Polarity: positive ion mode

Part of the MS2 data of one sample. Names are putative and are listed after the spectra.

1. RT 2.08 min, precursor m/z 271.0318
92.048  4 | 108.044  16 C6H6NO+
110.061  2 | 116.026  2
156.011  100 C6H6NO2S+ (*S(=O)(=O)c1ccc(N)cc1) | 157.013  9
271.033  46 C9H11N4O2S2+ precursor
2. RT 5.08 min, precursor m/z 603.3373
88.039  9 | 125.096  12 C8H13O+
178.096  10 | 189.112  18 C9H17O4+
227.127  65 C12H19O4+ | 228.137  11
230.148  12 | 265.961  9
335.189  10 | 387.137  13
396.264  10 | 397.217  28
415.232  100 C21H35O8+ | 416.239  35 C21H36O8+•
452.232  8 | 549.303  27 C30H45O9+
556.189  9 | 567.313  29 C30H47O10+
568.364  8 | 573.049  11
585.330  40 | 586.303  14
3. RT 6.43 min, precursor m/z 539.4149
89.060  96 C4H9O2+ | 99.118  20
113.132  11 C8H17+ | 133.085  87 C6H13O3+
134.086  8 | 144.080  7
169.195  16 C12H25+ | 177.112  45 C8H17O4+
207.055  11 | 213.213  13
214.228  8 | 221.138  40 C10H21O5+
257.248  27 | 283.179  11
301.276  16 | 327.201  7 C14H31O8+
371.233  27 | 451.356  9
452.362  6 | 495.399  10
530.368  11 | 539.416  100 C28H59O9+ precursor
4. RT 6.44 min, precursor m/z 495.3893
89.059  73 C4H9O2+ | 99.117  16 C7H15+
113.130  9 | 117.090  16 C6H13O2+
133.085  100 C6H13O3+ | 134.088  13
169.197  16 | 177.112  69 C8H17O4+
199.125  8 | 210.119  7
213.226  17 | 221.137  7
239.147  21 C10H23O6+ | 257.250  22
258.248  15 | 265.162  8
289.062  7 | 301.269  21
317.253  7 | 327.200  33 C14H31O8+
395.229  9 | 495.388  53 C26H55O8+ precursor

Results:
1 (271.0318): [M+H]+, C9H10N4O2S2, n1nc(C)sc1NS(=O)(=O)c1ccc(N)cc1, sulfamethizole [level 2]. Compound class: Benzenoids > Benzene and substituted derivatives.
2 (603.3373): The ion is C30H51O12+.
3 (539.4149): Likely formula C28H58O9 ([M+H]+, ion C28H59O9+). Likely class: Organooxygen compounds.
Ranked candidates for C28H58O9 [M+H]+: 0.50 Octaethylene glycol monododecyl ether, CCCCCCCCCCCCOCCOCCOCCOCCOCCOCCOCCOCCO; 0.50 other
4 (495.3893): Likely formula C26H54O8 ([M+H]+, ion C26H55O8+). Likely class: Organooxygen compounds.
Ranked candidates for C26H54O8 [M+H]+: 0.48 Dodecylheptaglycol, CCCCCCCCCCCCOCCOCCOCCOCCOCCOCCOCCO; 0.52 other
